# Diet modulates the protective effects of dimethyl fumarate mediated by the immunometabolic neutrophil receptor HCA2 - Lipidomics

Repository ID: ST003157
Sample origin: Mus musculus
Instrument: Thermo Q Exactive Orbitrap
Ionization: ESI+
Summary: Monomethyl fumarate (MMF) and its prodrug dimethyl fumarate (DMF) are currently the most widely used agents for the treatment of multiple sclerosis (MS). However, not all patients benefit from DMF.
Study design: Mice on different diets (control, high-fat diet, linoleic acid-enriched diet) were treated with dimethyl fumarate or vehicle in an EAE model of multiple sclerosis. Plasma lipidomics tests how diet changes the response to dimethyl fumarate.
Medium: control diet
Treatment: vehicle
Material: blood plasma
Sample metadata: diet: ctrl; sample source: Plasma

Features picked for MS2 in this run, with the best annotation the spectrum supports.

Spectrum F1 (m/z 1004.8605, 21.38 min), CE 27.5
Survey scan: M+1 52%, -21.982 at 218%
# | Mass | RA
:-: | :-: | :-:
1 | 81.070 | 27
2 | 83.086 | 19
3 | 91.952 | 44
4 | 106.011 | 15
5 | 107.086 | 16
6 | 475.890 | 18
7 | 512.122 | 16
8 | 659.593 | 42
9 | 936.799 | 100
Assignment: The ion is C63H115NNaO6+. Another ion of the same compound would help confirm this.
Peak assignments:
936.799 C58H107NNaO6+ loss of C5H8
659.593 C41H80NaO4+
107.086 C8H11+
83.086 C6H11+
81.070 C6H9+

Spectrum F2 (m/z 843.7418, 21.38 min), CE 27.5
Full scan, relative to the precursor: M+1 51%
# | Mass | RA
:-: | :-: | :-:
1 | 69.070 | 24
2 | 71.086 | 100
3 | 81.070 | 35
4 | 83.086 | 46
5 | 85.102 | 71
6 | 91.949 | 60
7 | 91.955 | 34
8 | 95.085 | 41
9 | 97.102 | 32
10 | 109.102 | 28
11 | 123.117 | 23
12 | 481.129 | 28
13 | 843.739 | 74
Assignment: Ion formula probably C52H100NaO6+.
Peak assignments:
843.739 C52H100NaO6+ precursor
123.117 C9H15+
109.102 C8H13+
97.102 C7H13+
95.085 C7H11+
85.102 C6H13+
83.086 C6H11+
81.070 C6H9+
71.086 C5H11+
69.070 C5H9+

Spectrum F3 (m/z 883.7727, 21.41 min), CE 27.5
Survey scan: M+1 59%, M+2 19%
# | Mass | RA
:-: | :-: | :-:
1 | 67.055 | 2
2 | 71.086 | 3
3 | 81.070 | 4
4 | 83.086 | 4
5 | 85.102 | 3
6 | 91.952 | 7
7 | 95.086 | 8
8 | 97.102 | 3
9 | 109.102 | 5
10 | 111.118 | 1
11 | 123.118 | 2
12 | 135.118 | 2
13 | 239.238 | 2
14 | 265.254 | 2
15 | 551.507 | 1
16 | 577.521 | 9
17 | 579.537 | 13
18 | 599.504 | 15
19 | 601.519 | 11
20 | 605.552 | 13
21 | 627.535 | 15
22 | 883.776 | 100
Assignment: C55H104NaO6+; most likely C55H104O6 as [M+Na]+. No structure assigned. Likely class: Glycerolipids.
Peak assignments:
883.776 C55H104NaO6+ precursor
627.535 C39H72NaO4+
599.504 C37H68NaO4+
265.254 C18H33O+
239.238 C16H31O+
135.118 C10H15+
123.118 C9H15+
111.118 C8H15+
109.102 C8H13+
97.102 C7H13+
95.086 C7H11+
85.102 C6H13+
83.086 C6H11+
81.070 C6H9+
71.086 C5H11+
67.055 C5H7+

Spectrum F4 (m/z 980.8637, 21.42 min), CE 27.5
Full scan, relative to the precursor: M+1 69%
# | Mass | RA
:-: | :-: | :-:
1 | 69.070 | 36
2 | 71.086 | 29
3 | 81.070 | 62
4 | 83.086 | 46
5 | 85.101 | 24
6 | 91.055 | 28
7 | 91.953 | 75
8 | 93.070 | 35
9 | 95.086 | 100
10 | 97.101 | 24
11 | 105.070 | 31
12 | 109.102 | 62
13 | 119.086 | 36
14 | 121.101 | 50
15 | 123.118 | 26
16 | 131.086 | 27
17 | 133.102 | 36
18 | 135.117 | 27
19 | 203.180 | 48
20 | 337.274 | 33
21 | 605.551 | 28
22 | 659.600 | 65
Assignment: Ion formula probably C63H114NO6+.
Peak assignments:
659.600 C43H79O4+
605.551 C39H73O4+
337.274 C21H37O3+
203.180 C15H23+
135.117 C10H15+
133.102 C10H13+
131.086 C10H11+
123.118 C9H15+
121.101 C9H13+
119.086 C9H11+
109.102 C8H13+
105.070 C8H9+
97.101 C7H13+
95.086 C7H11+
93.070 C7H9+
91.055 C7H7+
85.101 C6H13+
83.086 C6H11+
81.070 C6H9+
71.086 C5H11+
69.070 C5H9+

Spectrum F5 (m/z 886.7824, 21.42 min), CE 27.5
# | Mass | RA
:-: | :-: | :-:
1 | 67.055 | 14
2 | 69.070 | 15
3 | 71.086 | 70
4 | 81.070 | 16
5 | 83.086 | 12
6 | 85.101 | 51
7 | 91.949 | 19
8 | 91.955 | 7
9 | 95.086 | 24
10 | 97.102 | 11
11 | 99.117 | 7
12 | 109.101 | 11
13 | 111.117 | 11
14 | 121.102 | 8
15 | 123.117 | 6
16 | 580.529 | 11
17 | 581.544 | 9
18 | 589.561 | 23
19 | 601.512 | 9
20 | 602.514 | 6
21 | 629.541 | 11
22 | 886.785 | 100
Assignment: The ion is C54H105NNaO6+. Another ion of the same compound would help confirm this.
Peak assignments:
886.785 C54H105NNaO6+ precursor
602.514 C36H69NNaO4+
589.561 C39H73O3+
123.117 C9H15+
121.102 C9H13+
111.117 C8H15+
109.101 C8H13+
99.117 C7H15+
97.102 C7H13+
95.086 C7H11+
85.101 C6H13+
83.086 C6H11+
81.070 C6H9+
71.086 C5H11+
69.070 C5H9+
67.055 C5H7+

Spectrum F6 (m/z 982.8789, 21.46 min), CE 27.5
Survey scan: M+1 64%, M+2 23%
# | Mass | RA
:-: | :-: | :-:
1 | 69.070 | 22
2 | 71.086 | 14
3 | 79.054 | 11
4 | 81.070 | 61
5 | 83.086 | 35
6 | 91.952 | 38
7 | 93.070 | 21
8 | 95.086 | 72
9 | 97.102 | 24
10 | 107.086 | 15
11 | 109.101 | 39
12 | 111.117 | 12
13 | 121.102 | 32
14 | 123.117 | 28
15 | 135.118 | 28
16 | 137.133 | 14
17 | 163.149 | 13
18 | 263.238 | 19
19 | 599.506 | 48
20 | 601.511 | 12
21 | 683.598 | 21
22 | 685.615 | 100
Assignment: Lipid: TG 60:5 (C63H112O6, [M+NH4]+). Only the total of carbons and double bonds is known.
Peak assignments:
685.615 C45H81O4+
683.598 C45H79O4+
599.506 C39H67O4+
263.238 C18H31O+
163.149 C12H19+
137.133 C10H17+
135.118 C10H15+
123.117 C9H15+
121.102 C9H13+
111.117 C8H15+
109.101 C8H13+
107.086 C8H11+
97.102 C7H13+
95.086 C7H11+
93.070 C7H9+
83.086 C6H11+
81.070 C6H9+
79.054 C6H7+
71.086 C5H11+
69.070 C5H9+

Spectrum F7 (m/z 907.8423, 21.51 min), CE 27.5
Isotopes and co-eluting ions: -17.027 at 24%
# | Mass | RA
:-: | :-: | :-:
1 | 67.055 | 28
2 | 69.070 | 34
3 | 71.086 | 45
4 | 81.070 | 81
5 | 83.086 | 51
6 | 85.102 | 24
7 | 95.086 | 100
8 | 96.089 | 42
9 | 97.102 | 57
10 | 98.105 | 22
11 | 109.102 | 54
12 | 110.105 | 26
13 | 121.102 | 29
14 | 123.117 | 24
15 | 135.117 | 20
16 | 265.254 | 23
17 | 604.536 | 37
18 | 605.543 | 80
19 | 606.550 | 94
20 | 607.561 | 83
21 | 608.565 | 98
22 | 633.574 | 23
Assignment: The ion is C56H111N2O6+. Another ion of the same compound would help confirm this.
Peak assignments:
608.565 C38H74NO4+
606.550 C38H72NO4+
265.254 C18H33O+
135.117 C10H15+
123.117 C9H15+
121.102 C9H13+
109.102 C8H13+
97.102 C7H13+
95.086 C7H11+
85.102 C6H13+
83.086 C6H11+
81.070 C6H9+
71.086 C5H11+
69.070 C5H9+
67.055 C5H7+

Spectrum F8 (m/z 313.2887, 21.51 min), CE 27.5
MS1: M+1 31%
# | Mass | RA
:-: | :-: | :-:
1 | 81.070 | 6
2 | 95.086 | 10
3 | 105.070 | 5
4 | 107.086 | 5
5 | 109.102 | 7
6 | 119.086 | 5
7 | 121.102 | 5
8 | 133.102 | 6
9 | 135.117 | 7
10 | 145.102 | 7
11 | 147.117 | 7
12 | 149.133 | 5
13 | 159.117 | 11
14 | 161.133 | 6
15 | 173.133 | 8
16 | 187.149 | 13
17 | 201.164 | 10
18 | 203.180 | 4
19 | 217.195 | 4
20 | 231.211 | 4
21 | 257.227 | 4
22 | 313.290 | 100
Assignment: The ion is C23H37+.
Peak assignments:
313.290 C23H37+ precursor
257.227 C19H29+ loss of C4H8
231.211 C17H27+ loss of C6H10
217.195 C16H25+ loss of C7H12
203.180 C15H23+ loss of C8H14
201.164 C15H21+ loss of C8H16
187.149 C14H19+ loss of C9H18
173.133 C13H17+ loss of C10H20
161.133 C12H17+ loss of C11H20
159.117 C12H15+ loss of C11H22
149.133 C11H17+ loss of C12H20
147.117 C11H15+ loss of C12H22
145.102 C11H13+ loss of C12H24
135.117 C10H15+ loss of C13H22
133.102 C10H13+ loss of C13H24
121.102 C9H13+ loss of C14H24
119.086 C9H11+ loss of C14H26
109.102 C8H13+
107.086 C8H11+
105.070 C8H9+
95.086 C7H11+
81.070 C6H9+

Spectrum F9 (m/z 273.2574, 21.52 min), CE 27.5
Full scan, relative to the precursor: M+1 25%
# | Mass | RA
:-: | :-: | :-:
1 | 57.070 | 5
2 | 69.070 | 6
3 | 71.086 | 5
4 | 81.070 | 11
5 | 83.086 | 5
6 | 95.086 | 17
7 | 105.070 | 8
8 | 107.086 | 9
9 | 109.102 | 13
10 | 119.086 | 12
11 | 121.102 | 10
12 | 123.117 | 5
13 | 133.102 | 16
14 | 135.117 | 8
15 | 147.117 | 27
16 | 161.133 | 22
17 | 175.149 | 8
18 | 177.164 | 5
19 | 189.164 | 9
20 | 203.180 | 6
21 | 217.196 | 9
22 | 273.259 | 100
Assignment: The ion is C20H33+.
Peak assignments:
273.259 C20H33+ precursor
217.196 C16H25+ loss of C4H8
203.180 C15H23+ loss of C5H10
189.164 C14H21+ loss of C6H12
177.164 C13H21+ loss of C7H12
175.149 C13H19+ loss of C7H14
161.133 C12H17+ loss of C8H16
147.117 C11H15+ loss of C9H18
135.117 C10H15+ loss of C10H18
133.102 C10H13+ loss of C10H20
123.117 C9H15+ loss of C11H18
121.102 C9H13+ loss of C11H20
119.086 C9H11+ loss of C11H22
109.102 C8H13+ loss of C12H20
107.086 C8H11+ loss of C12H22
105.070 C8H9+ loss of C12H24
95.086 C7H11+ loss of C13H22
83.086 C6H11+ loss of C14H22
81.070 C6H9+ loss of C14H24
71.086 C5H11+
69.070 C5H9+
57.070 C4H9+

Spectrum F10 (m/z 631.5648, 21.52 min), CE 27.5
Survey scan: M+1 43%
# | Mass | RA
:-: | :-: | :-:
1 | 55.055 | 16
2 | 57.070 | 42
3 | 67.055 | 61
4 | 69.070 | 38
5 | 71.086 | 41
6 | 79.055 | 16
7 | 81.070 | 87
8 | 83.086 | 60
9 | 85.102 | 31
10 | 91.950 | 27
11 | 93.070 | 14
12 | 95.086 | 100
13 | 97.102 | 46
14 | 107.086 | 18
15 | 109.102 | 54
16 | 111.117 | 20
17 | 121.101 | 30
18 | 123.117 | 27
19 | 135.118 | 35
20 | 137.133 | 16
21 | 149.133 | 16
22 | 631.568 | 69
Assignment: Ion formula probably C41H75O4+.
Peak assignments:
631.568 C41H75O4+ precursor
149.133 C11H17+
137.133 C10H17+
135.118 C10H15+
123.117 C9H15+
121.101 C9H13+
111.117 C8H15+
109.102 C8H13+
107.086 C8H11+
97.102 C7H13+
95.086 C7H11+
93.070 C7H9+
85.102 C6H13+
83.086 C6H11+
81.070 C6H9+
79.055 C6H7+
71.086 C5H11+
69.070 C5H9+
67.055 C5H7+
57.070 C4H9+
55.055 C4H7+

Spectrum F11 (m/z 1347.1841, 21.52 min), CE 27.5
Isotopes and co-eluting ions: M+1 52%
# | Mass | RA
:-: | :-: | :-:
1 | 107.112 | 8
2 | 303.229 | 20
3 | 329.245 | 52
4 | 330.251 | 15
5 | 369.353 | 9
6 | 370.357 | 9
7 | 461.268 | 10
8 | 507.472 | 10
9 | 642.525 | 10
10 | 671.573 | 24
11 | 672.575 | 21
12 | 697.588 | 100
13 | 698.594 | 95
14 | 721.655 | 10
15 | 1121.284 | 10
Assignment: No confident match or formula.

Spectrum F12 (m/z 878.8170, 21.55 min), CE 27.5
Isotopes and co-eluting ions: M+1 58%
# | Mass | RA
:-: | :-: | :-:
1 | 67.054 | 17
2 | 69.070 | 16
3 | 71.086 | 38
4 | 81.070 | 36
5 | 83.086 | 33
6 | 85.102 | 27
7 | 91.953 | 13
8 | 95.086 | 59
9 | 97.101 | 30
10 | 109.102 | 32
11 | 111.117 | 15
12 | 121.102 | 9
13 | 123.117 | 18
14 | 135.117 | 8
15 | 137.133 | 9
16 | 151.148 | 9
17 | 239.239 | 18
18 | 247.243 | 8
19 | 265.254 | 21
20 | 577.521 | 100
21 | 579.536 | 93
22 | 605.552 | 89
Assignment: [M+NH4]+ of TG 52:1, C55H104O6 (rule-based lipid annotation).
Peak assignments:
605.552 C39H73O4+
579.536 C37H71O4+
577.521 C37H69O4+
265.254 C18H33O+
247.243 C18H31+
239.239 C16H31O+
151.148 C11H19+
137.133 C10H17+
135.117 C10H15+
123.117 C9H15+
121.102 C9H13+
111.117 C8H15+
109.102 C8H13+
97.101 C7H13+
95.086 C7H11+
85.102 C6H13+
83.086 C6H11+
81.070 C6H9+
71.086 C5H11+
69.070 C5H9+
67.054 C5H7+

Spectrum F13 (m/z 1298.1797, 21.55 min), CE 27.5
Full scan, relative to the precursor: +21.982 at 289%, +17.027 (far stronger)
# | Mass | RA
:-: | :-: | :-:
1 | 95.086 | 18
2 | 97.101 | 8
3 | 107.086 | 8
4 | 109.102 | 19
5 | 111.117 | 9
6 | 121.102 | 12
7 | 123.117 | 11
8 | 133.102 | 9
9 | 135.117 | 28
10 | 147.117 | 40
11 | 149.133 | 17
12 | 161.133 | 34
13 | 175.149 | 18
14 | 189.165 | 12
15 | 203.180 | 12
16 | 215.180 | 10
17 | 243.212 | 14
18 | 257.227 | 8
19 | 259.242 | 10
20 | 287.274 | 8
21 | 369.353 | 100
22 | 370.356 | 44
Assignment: Lipid CE 18:2 (C45H76O2, [2M+H]+); chains and positions are not fixed. Another ion of the same compound would help confirm this.
Peak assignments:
369.353 C27H45+
287.274 C21H35+
259.242 C19H31+
257.227 C19H29+
243.212 C18H27+
215.180 C16H23+
203.180 C15H23+
189.165 C14H21+
175.149 C13H19+
161.133 C12H17+
149.133 C11H17+
147.117 C11H15+
135.117 C10H15+
133.102 C10H13+
123.117 C9H15+
121.102 C9H13+
111.117 C8H15+
109.102 C8H13+
107.086 C8H11+
97.101 C7H13+
95.086 C7H11+

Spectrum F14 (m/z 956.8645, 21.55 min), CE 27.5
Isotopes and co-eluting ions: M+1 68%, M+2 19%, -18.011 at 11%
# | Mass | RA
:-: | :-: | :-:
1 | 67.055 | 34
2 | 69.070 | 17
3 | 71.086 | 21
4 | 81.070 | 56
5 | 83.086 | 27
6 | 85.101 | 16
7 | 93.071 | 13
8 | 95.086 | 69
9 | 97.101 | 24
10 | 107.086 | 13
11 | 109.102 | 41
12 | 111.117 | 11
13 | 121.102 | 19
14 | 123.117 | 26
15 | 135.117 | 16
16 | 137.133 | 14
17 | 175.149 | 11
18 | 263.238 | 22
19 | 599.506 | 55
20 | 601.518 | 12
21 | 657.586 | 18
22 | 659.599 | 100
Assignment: [M+NH4]+ of TG 58:4, C61H110O6 (rule-based lipid annotation).
Peak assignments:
659.599 C43H79O4+
657.586 C43H77O4+
601.518 C39H69O4+
599.506 C39H67O4+
263.238 C18H31O+
175.149 C13H19+
137.133 C10H17+
135.117 C10H15+
123.117 C9H15+
121.102 C9H13+
111.117 C8H15+
109.102 C8H13+
107.086 C8H11+
97.101 C7H13+
95.086 C7H11+
93.071 C7H9+
85.101 C6H13+
83.086 C6H11+
81.070 C6H9+
71.086 C5H11+
69.070 C5H9+
67.055 C5H7+

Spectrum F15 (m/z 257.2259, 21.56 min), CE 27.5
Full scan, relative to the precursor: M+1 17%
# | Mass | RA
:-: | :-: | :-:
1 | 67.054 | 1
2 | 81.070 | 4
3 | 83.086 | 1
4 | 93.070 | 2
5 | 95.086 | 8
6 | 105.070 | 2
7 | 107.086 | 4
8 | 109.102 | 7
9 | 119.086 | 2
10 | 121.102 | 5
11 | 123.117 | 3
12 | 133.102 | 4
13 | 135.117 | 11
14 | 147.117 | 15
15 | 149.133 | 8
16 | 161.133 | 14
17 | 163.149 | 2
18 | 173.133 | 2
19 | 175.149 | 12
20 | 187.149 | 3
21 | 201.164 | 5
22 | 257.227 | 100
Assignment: The ion is C19H29+. Likely class: Steroids and steroid derivatives.
Peak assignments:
257.227 C19H29+ precursor
201.164 C15H21+ loss of C4H8
187.149 C14H19+ loss of C5H10
175.149 C13H19+ loss of C6H10
173.133 C13H17+ loss of C6H12
163.149 C12H19+ loss of C7H10
161.133 C12H17+ loss of C7H12
149.133 C11H17+ loss of C8H12
147.117 C11H15+ loss of C8H14
135.117 C10H15+ loss of C9H14
133.102 C10H13+ loss of C9H16
123.117 C9H15+ loss of C10H14
121.102 C9H13+ loss of C10H16
119.086 C9H11+ loss of C10H18
109.102 C8H13+ loss of C11H16
107.086 C8H11+ loss of C11H18
105.070 C8H9+ loss of C11H20
95.086 C7H11+ loss of C12H18
93.070 C7H9+ loss of C12H20
83.086 C6H11+ loss of C13H18
81.070 C6H9+ loss of C13H20
67.054 C5H7+ loss of C14H22
Candidates, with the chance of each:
Androstane-3,17-diol, CC12CCC3C(CCC4CC(O)CCC43C)C1CCC2O as [M+H-2H2O]+, p=0.17
CC12CCCC1C1CC=C3CC(O)CCC3(C)C1CC2 as [M+H-H2O]+, p=0.09
CC12CCCC=C1CCC1C2CCC2(C)C(O)CCC12 as [M+H-H2O]+, p=0.09
something else, p=0.65

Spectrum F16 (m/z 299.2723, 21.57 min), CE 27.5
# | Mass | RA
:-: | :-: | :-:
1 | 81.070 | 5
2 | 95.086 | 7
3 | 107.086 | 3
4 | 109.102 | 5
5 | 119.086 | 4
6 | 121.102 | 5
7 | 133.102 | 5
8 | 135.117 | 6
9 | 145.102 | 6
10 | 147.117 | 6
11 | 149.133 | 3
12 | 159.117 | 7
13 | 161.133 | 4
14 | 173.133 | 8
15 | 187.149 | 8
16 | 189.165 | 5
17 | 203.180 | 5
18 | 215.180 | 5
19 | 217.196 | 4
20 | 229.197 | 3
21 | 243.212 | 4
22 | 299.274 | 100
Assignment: The ion is C22H35+.
Peak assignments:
299.274 C22H35+ precursor
243.212 C18H27+ loss of C4H8
229.197 C17H25+ loss of C5H10
217.196 C16H25+ loss of C6H10
215.180 C16H23+ loss of C6H12
203.180 C15H23+ loss of C7H12
189.165 C14H21+ loss of C8H14
187.149 C14H19+ loss of C8H16
173.133 C13H17+ loss of C9H18
161.133 C12H17+ loss of C10H18
159.117 C12H15+ loss of C10H20
149.133 C11H17+ loss of C11H18
147.117 C11H15+ loss of C11H20
145.102 C11H13+ loss of C11H22
135.117 C10H15+ loss of C12H20
133.102 C10H13+ loss of C12H22
121.102 C9H13+ loss of C13H22
119.086 C9H11+ loss of C13H24
109.102 C8H13+ loss of C14H22
107.086 C8H11+ loss of C14H24
95.086 C7H11+
81.070 C6H9+

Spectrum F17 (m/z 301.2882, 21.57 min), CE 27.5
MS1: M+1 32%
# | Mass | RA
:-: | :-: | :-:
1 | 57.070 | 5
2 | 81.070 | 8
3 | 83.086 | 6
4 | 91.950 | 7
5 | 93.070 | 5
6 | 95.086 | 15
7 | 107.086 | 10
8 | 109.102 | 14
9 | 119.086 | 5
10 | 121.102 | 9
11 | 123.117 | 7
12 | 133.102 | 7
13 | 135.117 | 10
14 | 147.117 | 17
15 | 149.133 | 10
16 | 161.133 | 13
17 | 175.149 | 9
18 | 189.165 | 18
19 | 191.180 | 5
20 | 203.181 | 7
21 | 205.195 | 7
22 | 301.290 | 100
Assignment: The ion is C22H37+.
Peak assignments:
301.290 C22H37+ precursor
205.195 C15H25+ loss of C7H12
203.181 C15H23+ loss of C7H14
191.180 C14H23+ loss of C8H14
189.165 C14H21+ loss of C8H16
175.149 C13H19+ loss of C9H18
161.133 C12H17+ loss of C10H20
149.133 C11H17+ loss of C11H20
147.117 C11H15+ loss of C11H22
135.117 C10H15+ loss of C12H22
133.102 C10H13+ loss of C12H24
123.117 C9H15+ loss of C13H22
121.102 C9H13+ loss of C13H24
119.086 C9H11+ loss of C13H26
109.102 C8H13+ loss of C14H24
107.086 C8H11+ loss of C14H26
95.086 C7H11+
93.070 C7H9+
83.086 C6H11+
81.070 C6H9+
57.070 C4H9+

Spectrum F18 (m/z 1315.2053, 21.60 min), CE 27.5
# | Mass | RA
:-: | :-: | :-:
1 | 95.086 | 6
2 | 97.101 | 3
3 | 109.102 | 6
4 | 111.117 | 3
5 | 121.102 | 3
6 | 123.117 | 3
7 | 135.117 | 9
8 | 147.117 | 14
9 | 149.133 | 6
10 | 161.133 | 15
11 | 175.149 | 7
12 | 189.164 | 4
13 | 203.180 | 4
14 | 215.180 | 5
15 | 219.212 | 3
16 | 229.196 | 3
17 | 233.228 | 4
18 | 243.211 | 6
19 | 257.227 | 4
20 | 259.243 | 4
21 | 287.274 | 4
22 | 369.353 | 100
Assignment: Lipid CE 18:2 (C45H76O2, [2M+NH4]+); chains and positions are not fixed. Another ion of the same compound would help confirm this.
Peak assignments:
369.353 C27H45+
287.274 C21H35+
259.243 C19H31+
243.211 C18H27+
233.228 C17H29+
215.180 C16H23+
203.180 C15H23+
189.164 C14H21+
175.149 C13H19+
161.133 C12H17+
149.133 C11H17+
147.117 C11H15+
135.117 C10H15+
109.102 C8H13+
95.086 C7H11+

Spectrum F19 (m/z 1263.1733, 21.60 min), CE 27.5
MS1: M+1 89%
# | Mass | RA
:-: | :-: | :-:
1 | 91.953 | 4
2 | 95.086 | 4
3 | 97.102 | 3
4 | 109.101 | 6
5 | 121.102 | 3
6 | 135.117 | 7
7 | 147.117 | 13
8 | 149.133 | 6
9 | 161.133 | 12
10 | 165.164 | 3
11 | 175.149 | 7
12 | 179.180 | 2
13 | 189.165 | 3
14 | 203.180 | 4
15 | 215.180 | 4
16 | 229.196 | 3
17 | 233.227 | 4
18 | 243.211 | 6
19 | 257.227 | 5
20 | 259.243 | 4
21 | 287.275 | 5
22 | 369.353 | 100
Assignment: Lipid CE 16:1 (C43H74O2, [2M+NH4]+); chains and positions are not fixed. Another ion of the same compound would help confirm this.
Peak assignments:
369.353 C27H45+
287.275 C21H35+
259.243 C19H31+
257.227 C19H29+
243.211 C18H27+
233.227 C17H29+
215.180 C16H23+
203.180 C15H23+
175.149 C13H19+
161.133 C12H17+
149.133 C11H17+
147.117 C11H15+
135.117 C10H15+
109.101 C8H13+
95.086 C7H11+

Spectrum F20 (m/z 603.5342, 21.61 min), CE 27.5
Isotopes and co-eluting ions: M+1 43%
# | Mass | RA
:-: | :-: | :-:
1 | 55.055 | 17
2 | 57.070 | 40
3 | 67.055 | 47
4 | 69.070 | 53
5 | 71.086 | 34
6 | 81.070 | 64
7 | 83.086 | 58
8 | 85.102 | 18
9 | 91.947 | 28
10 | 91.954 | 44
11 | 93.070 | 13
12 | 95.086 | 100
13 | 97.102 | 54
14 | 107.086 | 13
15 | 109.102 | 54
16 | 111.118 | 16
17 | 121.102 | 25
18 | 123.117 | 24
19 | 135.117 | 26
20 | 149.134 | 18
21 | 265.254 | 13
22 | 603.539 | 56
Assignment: C39H71O4+; most likely C39H72O5 as [M+H-H2O]+. No structure assigned. Likely class: Glycerolipids.
Peak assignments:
603.539 C39H71O4+ precursor
265.254 C18H33O+
149.134 C11H17+
135.117 C10H15+
123.117 C9H15+
121.102 C9H13+
111.118 C8H15+
109.102 C8H13+
107.086 C8H11+
97.102 C7H13+
95.086 C7H11+
93.070 C7H9+
85.102 C6H13+
83.086 C6H11+
81.070 C6H9+
71.086 C5H11+
69.070 C5H9+
67.055 C5H7+
57.070 C4H9+
55.055 C4H7+

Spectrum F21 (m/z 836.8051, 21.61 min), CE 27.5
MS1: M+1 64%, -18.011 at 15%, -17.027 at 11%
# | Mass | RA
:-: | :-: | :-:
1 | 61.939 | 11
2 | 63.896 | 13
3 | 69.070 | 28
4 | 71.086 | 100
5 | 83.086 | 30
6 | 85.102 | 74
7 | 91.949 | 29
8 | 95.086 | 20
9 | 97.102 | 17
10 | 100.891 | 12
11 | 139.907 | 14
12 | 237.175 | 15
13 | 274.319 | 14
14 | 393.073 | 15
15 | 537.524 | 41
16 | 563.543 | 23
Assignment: C53H106NO5+; most likely C53H102O5 as [M+NH4]+. No structure assigned. Likely class: Glycerolipids.
Peak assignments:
563.543 C37H71O3+
537.524 C35H69O3+
97.102 C7H13+
95.086 C7H11+
85.102 C6H13+
83.086 C6H11+
71.086 C5H11+
69.070 C5H9+

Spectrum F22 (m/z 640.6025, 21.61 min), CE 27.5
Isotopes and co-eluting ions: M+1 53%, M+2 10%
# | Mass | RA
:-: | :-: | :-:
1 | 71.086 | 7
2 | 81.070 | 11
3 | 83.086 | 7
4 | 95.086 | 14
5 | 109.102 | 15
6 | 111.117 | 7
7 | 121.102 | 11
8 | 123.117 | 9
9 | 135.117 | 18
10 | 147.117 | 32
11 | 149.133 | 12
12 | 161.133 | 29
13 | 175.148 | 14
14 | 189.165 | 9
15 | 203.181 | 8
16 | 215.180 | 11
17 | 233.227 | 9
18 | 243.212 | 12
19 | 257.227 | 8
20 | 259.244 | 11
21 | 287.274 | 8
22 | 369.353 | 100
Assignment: Level 3: CE 16:1 | C43H74O2 | [M+NH4]+.
Peak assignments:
369.353 C27H45+
287.274 C21H35+
259.244 C19H31+
257.227 C19H29+
243.212 C18H27+
233.227 C17H29+
215.180 C16H23+
203.181 C15H23+
189.165 C14H21+
175.148 C13H19+
161.133 C12H17+
149.133 C11H17+
147.117 C11H15+
135.117 C10H15+
123.117 C9H15+
121.102 C9H13+
111.117 C8H15+
109.102 C8H13+
95.086 C7H11+
83.086 C6H11+
81.070 C6H9+
71.086 C5H11+

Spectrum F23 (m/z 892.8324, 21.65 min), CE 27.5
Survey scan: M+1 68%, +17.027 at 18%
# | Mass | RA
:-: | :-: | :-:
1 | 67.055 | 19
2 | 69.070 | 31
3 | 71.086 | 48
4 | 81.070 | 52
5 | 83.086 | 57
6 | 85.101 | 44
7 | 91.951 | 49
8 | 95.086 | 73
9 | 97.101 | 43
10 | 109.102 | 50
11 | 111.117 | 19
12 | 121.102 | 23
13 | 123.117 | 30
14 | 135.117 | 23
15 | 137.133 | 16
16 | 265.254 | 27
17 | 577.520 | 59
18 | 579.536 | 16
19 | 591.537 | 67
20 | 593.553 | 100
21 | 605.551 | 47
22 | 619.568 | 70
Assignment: Level 3: TG 53:1 | C56H106O6 | [M+NH4]+.
Peak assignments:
619.568 C40H75O4+
605.551 C39H73O4+
593.553 C38H73O4+
591.537 C38H71O4+
579.536 C37H71O4+
577.520 C37H69O4+
265.254 C18H33O+
137.133 C10H17+
135.117 C10H15+
123.117 C9H15+
121.102 C9H13+
111.117 C8H15+
109.102 C8H13+
97.101 C7H13+
95.086 C7H11+
85.101 C6H13+
83.086 C6H11+
81.070 C6H9+
71.086 C5H11+
69.070 C5H9+
67.055 C5H7+

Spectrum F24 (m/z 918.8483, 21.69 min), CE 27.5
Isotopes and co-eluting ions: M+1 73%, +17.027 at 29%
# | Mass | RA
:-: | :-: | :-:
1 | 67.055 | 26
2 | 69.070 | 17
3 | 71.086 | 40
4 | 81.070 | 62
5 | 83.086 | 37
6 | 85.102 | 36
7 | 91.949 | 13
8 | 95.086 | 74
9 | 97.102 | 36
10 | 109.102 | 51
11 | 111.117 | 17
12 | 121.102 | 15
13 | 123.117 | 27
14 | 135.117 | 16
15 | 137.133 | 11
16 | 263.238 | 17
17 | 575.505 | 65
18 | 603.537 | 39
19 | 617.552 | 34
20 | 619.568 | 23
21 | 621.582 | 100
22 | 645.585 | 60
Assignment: Level 3: TG 55:2 | C58H108O6 | [M+NH4]+.
Peak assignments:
645.585 C42H77O4+
621.582 C40H77O4+
619.568 C40H75O4+
617.552 C40H73O4+
603.537 C39H71O4+
575.505 C37H67O4+
263.238 C18H31O+
137.133 C10H17+
135.117 C10H15+
123.117 C9H15+
121.102 C9H13+
111.117 C8H15+
109.102 C8H13+
97.102 C7H13+
95.086 C7H11+
85.102 C6H13+
83.086 C6H11+
81.070 C6H9+
71.086 C5H11+
69.070 C5H9+
67.055 C5H7+

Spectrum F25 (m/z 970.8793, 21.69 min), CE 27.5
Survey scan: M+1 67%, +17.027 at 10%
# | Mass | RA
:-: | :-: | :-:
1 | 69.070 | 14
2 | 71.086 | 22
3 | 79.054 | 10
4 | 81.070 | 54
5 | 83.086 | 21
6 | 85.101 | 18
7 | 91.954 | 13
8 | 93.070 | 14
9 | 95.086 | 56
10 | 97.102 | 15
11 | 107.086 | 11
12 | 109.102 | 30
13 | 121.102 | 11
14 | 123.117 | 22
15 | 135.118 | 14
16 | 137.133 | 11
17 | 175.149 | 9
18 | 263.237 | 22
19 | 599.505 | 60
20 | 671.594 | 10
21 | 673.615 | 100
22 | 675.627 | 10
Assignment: Level 3: TG 59:4 | C62H112O6 | [M+NH4]+.
Peak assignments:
675.627 C44H83O4+
673.615 C44H81O4+
671.594 C44H79O4+
599.505 C39H67O4+
263.237 C18H31O+
175.149 C13H19+
137.133 C10H17+
135.118 C10H15+
123.117 C9H15+
121.102 C9H13+
109.102 C8H13+
107.086 C8H11+
97.102 C7H13+
95.086 C7H11+
93.070 C7H9+
85.101 C6H13+
83.086 C6H11+
81.070 C6H9+
79.054 C6H7+
71.086 C5H11+
69.070 C5H9+
